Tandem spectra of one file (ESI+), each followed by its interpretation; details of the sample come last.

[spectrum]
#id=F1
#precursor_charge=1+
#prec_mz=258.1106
60.0816: 352; 74.9316: 1171; 86.0970: 1067 = C5H12N+; 91.9291: 400; 98.9760: 694
104.1076: 9999 = C5H14NO+; 105.1112: 479; 115.9582: 668; 116.9864: 597; 125.0003: 1866 = C2H6O4P+
133.9683: 649; 151.9787: 362; 176.0232: 687; 184.0739: 912 = C5H15NO4P+; 198.1857: 3252
258.1133: 1521 = C8H21NO6P+ precursor
Assignment: The ion is C8H21NO6P+. Likely class: Glycerophospholipids. Confidence 0.98. Retention time: 96 s.

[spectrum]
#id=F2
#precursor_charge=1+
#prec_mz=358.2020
89.0603: 449; 103.0396: 1058; 151.0756: 2795 = C9H11O2+; 158.0729: 409; 165.0915: 632 = C10H13O2+
174.0679: 655; 189.0914: 2496 = C12H13O2+; 206.1180: 9999 = C12H16NO2+; 207.1214: 907; 296.1405: 397
327.1587: 707 = C20H23O4+; 358.2018: 5117 = C21H28NO4+ precursor
Assignment: Level 2: Laudanosine | C21H27NO4 | [M+H]+ | COc1ccc(CC2c3cc(OC)c(OC)cc3CCN2C)cc1OC. Belongs to Organoheterocyclic compounds > Isoquinolines and derivatives. Retention time: 101 s.

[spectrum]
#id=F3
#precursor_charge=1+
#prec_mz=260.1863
62.0609: 804 = C2H8NO+; 81.0706: 903 = C6H9+; 84.0815: 379; 98.9760: 580; 102.0919: 9999 = C5H12NO+
103.0953: 399; 116.9863: 507; 123.1172: 2223 = C9H15+; 128.1073: 382; 260.1859: 5805 = C13H26NO4+ precursor
Assignment: The ion is C13H26NO4+. Confidence 0.96. Retention time: 103 s.

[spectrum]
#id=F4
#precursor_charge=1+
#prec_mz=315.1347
59.0613: 9999 = C2H7N2+; 91.9286: 501; 91.9340: 335; 102.1286: 377; 210.0916: 345
227.1185: 2086 = C14H15N2O+; 255.1124: 1595 = C15H15N2O2+; 269.1292: 764 = C16H17N2O2+; 287.1397: 895 = C16H19N2O3+; 297.1245: 876 = C17H17N2O3+
315.1337: 816 = C17H19N2O4+ precursor
Assignment: Tentative composition C17H19N2O4+. Confidence 0.72. Retention time: 111 s.
Candidates for C17H18N2O4 [M+H]+, with the chance of each: 6% C=CC1=C(C)C(=O)NC1=Cc1[nH]c(C=O)c(CCC(=O)O)c1C; 5% DMCM, CCc1c(C(=O)OC)ncc2[nH]c3cc(OC)c(OC)cc3c12; 4% C=CC1=C(C)C(=Cc2[nH]c(C=O)c(CCC(=O)O)c2C)NC1=O; 85% none of these

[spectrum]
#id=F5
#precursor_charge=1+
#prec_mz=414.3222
57.0707: 1526 = C4H9+; 59.0612: 369; 71.0864: 3581 = C5H11+; 85.1020: 1994 = C6H13+; 89.0604: 4238
93.0704: 1094 = C7H9+; 119.0861: 401 = C9H11+; 121.0652: 5844 = C8H9O+; 122.0681: 332; 133.0862: 1810
147.0809: 368; 165.0909: 2457 = C10H13O2+; 209.1172: 707 = C12H17O3+; 271.1542: 9999 = C14H23O5+; 272.1560: 1158
397.2952: 2768 = C23H41O5+
Assignment: The ion is C23H44NO5+. Confidence 1.00. Retention time: 212 s.

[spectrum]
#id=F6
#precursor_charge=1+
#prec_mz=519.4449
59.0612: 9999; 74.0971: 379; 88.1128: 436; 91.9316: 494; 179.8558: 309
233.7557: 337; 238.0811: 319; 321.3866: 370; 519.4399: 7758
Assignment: No annotation. Retention time: 642 s.

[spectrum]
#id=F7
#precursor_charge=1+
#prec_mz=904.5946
67.0550: 1516 = C5H7+; 69.0706: 329; 71.0863: 1471 = C5H11+; 79.0550: 1243 = C6H7+; 81.0705: 1850 = C6H9+
83.0862: 492 = C6H11+; 85.1019: 1233 = C6H13+; 86.0970: 594; 91.0549: 1566 = C7H7+; 91.9310: 1527
93.0707: 475 = C7H9+; 95.0861: 2639 = C7H11+; 97.1019: 397; 105.0703: 917 = C8H9+; 107.0861: 487 = C8H11+
109.1016: 956 = C8H13+; 117.0705: 320; 119.0861: 1000 = C9H11+; 131.0860: 502 = C10H11+; 147.1168: 329
184.0737: 1836; 341.3050: 2983 = C21H41O3+; 627.5354: 9999 = C41H71O4+; 628.5369: 2746
Assignment: phosphatidylinositol; PI 38:4; C47H83O13P; [M+NH4]+. Retention time: 726 s.

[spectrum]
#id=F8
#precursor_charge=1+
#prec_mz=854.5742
86.0971: 2805 = C5H12N+; 91.9295: 352; 125.0003: 847 = C2H6O4P+; 146.9819: 1568; 184.0736: 9999 = C5H15NO4P+
185.0774: 813; 503.2957: 331; 671.5024: 734; 795.4945: 381; 854.5654: 1703 = C50H81NO8P+ precursor
Assignment: [M+H]+ of PC 42:10, C50H80NO8P. Confidence 0.95. Retention time: 732 s.

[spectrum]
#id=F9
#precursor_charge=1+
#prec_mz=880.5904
67.0550: 1611 = C5H7+; 69.0707: 430 = C5H9+; 71.0862: 958 = C5H11+; 81.0705: 2365 = C6H9+; 83.0863: 483 = C6H11+
85.1018: 378; 86.0971: 478; 91.9286: 313; 93.0706: 429 = C7H9+; 95.0861: 2047 = C7H11+
97.1018: 401 = C7H13+; 109.1017: 1077 = C8H13+; 123.1170: 506 = C9H15+; 184.0734: 2595 = C5H15NO4P+; 603.5349: 9999 = C39H71O4+
604.5369: 3303
Assignment: The ion is C45H87NO13P+. Likely class: Glycerophospholipids. Confidence 0.98. Retention time: 735 s.

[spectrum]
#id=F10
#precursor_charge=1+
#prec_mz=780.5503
57.0708: 701 = C4H9+; 67.0551: 1258 = C5H7+; 69.0707: 365; 71.0738: 608; 71.0863: 705 = C5H11+
79.0550: 342; 81.0706: 1693 = C6H9+; 83.0863: 396; 85.1018: 422 = C6H13+; 86.0972: 4736 = C5H12N+
95.0862: 1698 = C7H11+; 97.1018: 327; 109.1017: 765 = C8H13+; 123.1175: 373; 146.9820: 9999 = C2H5NaO4P+
575.5054: 1009; 576.5103: 305; 597.4865: 2131; 598.4898: 431; 721.4789: 2106 = C39H71NaO8P+
722.4802: 561; 780.5524: 6391 = C42H80NNaO8P+ precursor
Assignment: The ion is C42H80NNaO8P+. Likely class: Glycerophospholipids. Confidence 0.96. Retention time: 748 s.

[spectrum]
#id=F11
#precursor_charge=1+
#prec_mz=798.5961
59.0611: 637; 60.0816: 311; 86.0972: 2820 = C5H12N+; 91.9304: 454; 125.0001: 1380 = C2H6O4P+
184.0736: 9999 = C5H15NO4P+; 185.0776: 1089; 198.0894: 1556 = C6H17NO4P+; 544.3392: 745 = C28H51NO7P+
Assignment: Tentative composition C45H85NO8P+. Retention time: 752 s.

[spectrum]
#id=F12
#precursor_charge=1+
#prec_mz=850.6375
86.0971: 2881 = C5H12N+; 91.9298: 1094; 102.1282: 301; 125.0002: 865 = C2H6O4P+; 146.9819: 2644
184.0737: 9999 = C5H15NO4P+; 598.4882: 760 = C38H64NO4+; 781.5579: 2038; 782.5577: 1691; 792.5900: 1350 = C46H83NO7P+
793.5872: 747
Assignment: C49H89NO8P+; most likely C49H88NO8P as [M+H]+. No structure assigned. Likely class: Glycerophospholipids. Confidence 0.96. Retention time: 753 s.

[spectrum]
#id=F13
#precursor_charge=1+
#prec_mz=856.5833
60.0817: 316; 71.0737: 581; 81.0707: 373; 86.0972: 4069 = C5H12N+; 91.0549: 410 = C7H7+
95.0863: 328; 125.0002: 1209; 146.9820: 3635 = C2H5NaO4P+; 184.0738: 9999; 185.0771: 481
673.5189: 1570; 674.5195: 546; 797.5116: 1001 = C45H75NaO8P+; 798.5070: 460 = C44H74NNaO8P+; 856.5826: 3239 = C48H84NNaO8P+ precursor
Assignment: The ion is C48H84NNaO8P+. Likely class: Glycerophospholipids. Confidence 0.92. Retention time: 763 s.

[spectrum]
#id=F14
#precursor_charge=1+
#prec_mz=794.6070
60.0816: 346; 86.0971: 1914 = C5H12N+; 125.0002: 1012 = C2H6O4P+; 184.0736: 9999 = C5H15NO4P+; 185.0770: 352
794.6053: 732 = C46H85NO7P+ precursor
Assignment: C46H85NO7P+; most likely C46H84NO7P as [M+H]+. No structure assigned. Likely class: Glycerophospholipids. Confidence 0.96. Retention time: 764 s.

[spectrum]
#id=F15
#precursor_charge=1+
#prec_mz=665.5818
59.0612: 412 = C2H7N2+; 69.0708: 368; 70.0659: 7065 = C4H8N+; 91.9331: 482; 115.0870: 9999 = C5H11N2O+
116.0712: 1968 = C5H10NO2+; 351.3012: 1478 = C21H39N2O2+; 369.3117: 1401 = C21H41N2O3+; 665.5845: 4594 = C40H77N2O5+ precursor
Assignment: C40H77N2O5+; most likely C40H76N2O5 as [M+H]+. No structure assigned. Likely class: Carboxylic acids and derivatives. Confidence 0.95. Retention time: 774 s.
Candidates for C40H76N2O5 [M+H]+, with the chance of each: 47% CCCCCCCCCCCCCC(CC(=O)NC(CCCN)C(=O)O)OC(=O)CCCCCCCCCC1CC1CCCCCC; 12% CCCCCCCCCC=CCCCCCCCC(=O)OC(CCCCCCCC)CCCCCCC(=O)NC(CCCN)C(=O)O; 3% CCCCCCC=CCCCCCCCC(=O)OC(CCCCCCCCCC)CCCCCCCC(=O)NC(CCCN)C(=O)O; 38% none of these

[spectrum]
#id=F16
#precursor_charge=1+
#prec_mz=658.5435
55.0552: 409 = C4H7+; 57.0709: 568 = C4H9+; 67.0551: 3061 = C5H7+; 69.0707: 1684 = C5H9+; 71.0862: 404 = C5H11+
79.0550: 756 = C6H7+; 81.0707: 4062 = C6H9+; 83.0863: 902 = C6H11+; 91.0549: 1850 = C7H7+; 91.9319: 3249
93.0706: 2218 = C7H9+; 95.0861: 2917 = C7H11+; 97.1021: 718 = C7H13+; 102.1285: 3859; 103.1319: 945
105.0706: 890 = C8H9+; 107.0860: 676 = C8H11+; 109.1016: 1461 = C8H13+; 119.0862: 776 = C9H11+; 121.1015: 826 = C9H13+
123.1173: 695 = C9H15+; 133.1018: 904 = C10H13+; 135.1170: 794 = C10H15+; 171.1169: 481 = C13H15+; 175.1492: 425 = C13H19+
185.1310: 493; 203.1802: 1765 = C15H23+; 269.2261: 669 = C20H29+; 270.2287: 500; 286.8870: 506
287.2378: 861 = C20H31O+; 337.2745: 9999 = C21H37O3+; 338.2767: 1553; 361.2744: 613 = C23H37O3+; 592.3671: 432
622.5514: 496
Assignment: The ion is C41H72NO5+. Likely class: Glycerolipids. Confidence 0.99. Retention time: 778 s.

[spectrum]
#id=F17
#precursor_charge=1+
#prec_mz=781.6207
59.0612: 1665 = C2H7N2+; 60.0816: 571 = C3H10N+; 69.0707: 484 = C5H9+; 86.0971: 8822 = C5H12N+; 88.1129: 412 = C5H14N+
91.9332: 1703; 104.1076: 1332 = C5H14NO+; 116.1441: 1637 = C7H18N+; 118.1231: 7519 = C6H16NO+; 125.0004: 637
146.9820: 6181 = C2H5NaO4P+; 184.0738: 9999; 283.9947: 381; 307.6743: 361; 558.5657: 454 = C38H72NO+
598.5554: 5429; 599.5553: 1887; 709.8628: 387; 722.5460: 3303 = C40H78NNaO6P+; 723.5473: 630
723.6567: 538; 756.8229: 349; 773.7660: 426; 781.6233: 7846 = C43H87N2NaO6P+ precursor
Assignment: The ion is C43H87N2NaO6P+. Another ion of the same compound would help confirm this. Confidence 0.90. Retention time: 810 s.

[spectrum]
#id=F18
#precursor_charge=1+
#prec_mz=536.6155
57.0708: 400 = C4H9+; 59.0612: 467; 71.0863: 208 = C5H11+; 88.1128: 1926 = C5H14N+; 89.1158: 222
91.9279: 363; 91.9337: 400; 102.1285: 139 = C6H16N+; 284.3323: 467 = C19H42N+; 536.6143: 9999 = C37H78N+ precursor
Assignment: The ion is C37H78N+. Likely class: Organonitrogen compounds. Confidence 0.95. Retention time: 835 s.

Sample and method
Source: Homo sapiens
Acquired on: Q-Exactive
Preparation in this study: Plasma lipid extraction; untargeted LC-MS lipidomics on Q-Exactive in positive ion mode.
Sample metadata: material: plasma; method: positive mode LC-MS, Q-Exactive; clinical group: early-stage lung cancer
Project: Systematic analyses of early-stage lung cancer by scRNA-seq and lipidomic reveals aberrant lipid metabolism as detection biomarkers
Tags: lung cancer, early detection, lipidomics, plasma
